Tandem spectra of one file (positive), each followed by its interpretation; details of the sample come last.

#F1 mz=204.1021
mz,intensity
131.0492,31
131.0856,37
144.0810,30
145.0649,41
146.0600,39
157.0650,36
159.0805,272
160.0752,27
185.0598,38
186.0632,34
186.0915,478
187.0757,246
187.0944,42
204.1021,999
Composition C12H14NO2+; not identified further. tR 1.4 min.
Assigned peaks: 131.0492 C9H7O+; 131.0856 C10H11+; 144.0810 C10H10N+; 145.0649 C10H9O+; 146.0600 C9H8NO+; 157.0650 C11H9O+; 159.0805 C11H11O+; 160.0752 C10H10NO+; 186.0915 C12H12NO+; 187.0757 C12H11O2+; 204.1021 C12H14NO2+ precursor

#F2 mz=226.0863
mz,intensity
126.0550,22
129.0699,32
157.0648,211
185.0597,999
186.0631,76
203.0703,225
Ion formula probably C14H12NO2+. tR 1.8 min.
Assigned peaks: 157.0648 C11H9O+; 185.0597 C12H9O2+

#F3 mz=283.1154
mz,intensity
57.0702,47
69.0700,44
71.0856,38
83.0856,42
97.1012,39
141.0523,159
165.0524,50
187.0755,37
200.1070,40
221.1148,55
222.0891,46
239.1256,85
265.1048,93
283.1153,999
C12H20NaO6+; most likely C12H20O6 as [M+Na]+. No structure assigned. tR 0.6 min.
Assigned peaks: 57.0702 C4H9+; 69.0700 C5H9+; 71.0856 C5H11+; 83.0856 C6H11+; 97.1012 C7H13+; 141.0523 C5H10NaO3+; 165.0524 C7H10NaO3+; 187.0755 C12H11O2+; 221.1148 C11H18NaO3+; 239.1256 C11H20NaO4+; 265.1048 C12H18NaO5+; 283.1153 C12H20NaO6+ precursor

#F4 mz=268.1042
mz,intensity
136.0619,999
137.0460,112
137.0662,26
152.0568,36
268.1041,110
C10H13N5O4, seen as [M+H]+; assigned to Adenosine, Nc1ncnc2c1ncn2C1OC(CO)C(O)C1O. Class: Purine nucleosides. tR 0.4 min.
Assigned peaks: 136.0619 C5H6N5+ protonated adenine; 137.0460 C5H5N4O+; 268.1041 C10H14N5O4+ precursor
Chance of each structure for C10H13N5O4 [M+H]+: 0.92 Adenosine, Nc1ncnc2c1ncn2C1OC(CO)C(O)C1O; 0.08 something else

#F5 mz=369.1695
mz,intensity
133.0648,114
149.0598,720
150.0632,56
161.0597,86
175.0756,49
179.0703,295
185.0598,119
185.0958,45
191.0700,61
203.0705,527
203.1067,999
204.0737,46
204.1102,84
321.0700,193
C22H25O5+; most likely C22H24O5 as [M+H]+. No structure assigned. tR 1.8 min.
Assigned peaks: 133.0648 C9H9O+; 149.0598 C9H9O2+; 161.0597 C10H9O2+; 175.0756 C11H11O2+; 179.0703 C10H11O3+; 185.0598 C12H9O2+; 185.0958 C13H13O+; 191.0700 C11H11O3+; 203.0705 C12H11O3+; 203.1067 C13H15O2+

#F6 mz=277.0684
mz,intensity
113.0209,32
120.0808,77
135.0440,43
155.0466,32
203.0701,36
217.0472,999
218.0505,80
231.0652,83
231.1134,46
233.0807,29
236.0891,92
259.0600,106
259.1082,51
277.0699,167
Composition C12H14NaO6+; not identified further. Another ion of the same compound would help confirm this. tR 1.8 min.
Assigned peaks: 135.0440 C8H7O2+; 217.0472 C10H10NaO4+; 277.0699 C12H14NaO6+ precursor

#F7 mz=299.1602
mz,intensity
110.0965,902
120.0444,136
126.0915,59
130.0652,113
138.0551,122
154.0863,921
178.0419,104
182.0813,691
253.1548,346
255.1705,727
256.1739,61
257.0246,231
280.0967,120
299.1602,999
C14H23N2O5+; most likely C14H22N2O5 as [M+H]+. No structure assigned. tR 1.5 min.
Assigned peaks: 110.0965 C7H12N+; 120.0444 C7H6NO+; 126.0915 C7H12NO+; 130.0652 C9H8N+; 138.0551 C7H8NO2+; 154.0863 C8H12NO2+; 182.0813 C9H12NO3+; 253.1548 C13H21N2O3+; 255.1705 C13H23N2O3+; 299.1602 C14H23N2O5+ precursor

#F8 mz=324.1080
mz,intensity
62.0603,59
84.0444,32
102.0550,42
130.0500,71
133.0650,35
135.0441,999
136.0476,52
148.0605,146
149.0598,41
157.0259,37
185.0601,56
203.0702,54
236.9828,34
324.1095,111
C15H18NO7+; most likely C15H17NO7 as [M+H]+. No structure assigned. tR 1.7 min.
Assigned peaks: 62.0603 C2H8NO+; 102.0550 C4H8NO2+; 130.0500 C5H8NO3+; 135.0441 C8H7O2+; 148.0605 C5H10NO4+; 149.0598 C9H9O2+; 185.0601 C12H9O2+; 203.0702 C12H11O3+; 324.1095 C15H18NO7+ precursor

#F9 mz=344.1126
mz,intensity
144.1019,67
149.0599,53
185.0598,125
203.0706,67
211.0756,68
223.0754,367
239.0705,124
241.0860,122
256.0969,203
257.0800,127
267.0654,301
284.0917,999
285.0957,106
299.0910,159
Composition C18H18NO6+; not identified further. tR 1.8 min.
Assigned peaks: 149.0599 C9H9O2+; 185.0598 C12H9O2+; 203.0706 C12H11O3+; 211.0756 C14H11O2+; 223.0754 C15H11O2+; 239.0705 C15H11O3+; 241.0860 C15H13O3+; 256.0969 C15H14NO3+; 257.0800 C15H13O4+; 267.0654 C16H11O4+; 284.0917 C16H14NO4+; 299.0910 C17H15O5+

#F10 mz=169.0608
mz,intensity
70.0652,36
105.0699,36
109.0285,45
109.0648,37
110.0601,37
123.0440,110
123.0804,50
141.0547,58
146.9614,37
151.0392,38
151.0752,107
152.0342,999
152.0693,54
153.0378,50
Composition C7H9N2O3+; not identified further. tR 0.9 min.
Assigned peaks: 109.0285 C6H5O2+; 152.0342 C7H6NO3+

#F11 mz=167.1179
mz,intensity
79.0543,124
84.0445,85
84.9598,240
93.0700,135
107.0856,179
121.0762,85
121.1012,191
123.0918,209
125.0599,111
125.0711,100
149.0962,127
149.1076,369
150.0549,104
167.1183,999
Composition C9H15N2O+; not identified further. tR 1.9 min.
Assigned peaks: 79.0543 C6H7+; 84.0445 C4H6NO+; 93.0700 C7H9+; 107.0856 C8H11+; 121.0762 C7H9N2+; 123.0918 C7H11N2+; 125.0711 C6H9N2O+; 149.1076 C9H13N2+; 167.1183 C9H15N2O+ precursor

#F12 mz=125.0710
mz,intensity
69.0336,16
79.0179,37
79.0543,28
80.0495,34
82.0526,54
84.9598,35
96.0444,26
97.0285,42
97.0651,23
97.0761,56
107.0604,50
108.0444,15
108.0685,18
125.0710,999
Composition C6H9N2O+; not identified further. tR 0.6 min.
Assigned peaks: 69.0336 C4H5O+; 79.0179 C5H3O+; 80.0495 C5H6N+; 96.0444 C5H6NO+; 97.0761 C5H9N2+; 107.0604 C6H7N2+; 108.0444 C6H6NO+; 108.0685 C6H8N2+•; 125.0710 C6H9N2O+ precursor

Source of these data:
Organism: Alternaria
Mass spectrometer: Q Exactive
Study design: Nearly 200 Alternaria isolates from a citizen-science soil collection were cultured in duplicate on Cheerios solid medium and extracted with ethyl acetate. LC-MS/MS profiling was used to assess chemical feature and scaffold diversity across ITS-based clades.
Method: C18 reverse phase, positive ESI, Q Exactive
Extract: ethyl acetate
Material: fungal culture extract
Time: 3 weeks
Dataset: Chemical and Genetic Fungal Diversity
Repository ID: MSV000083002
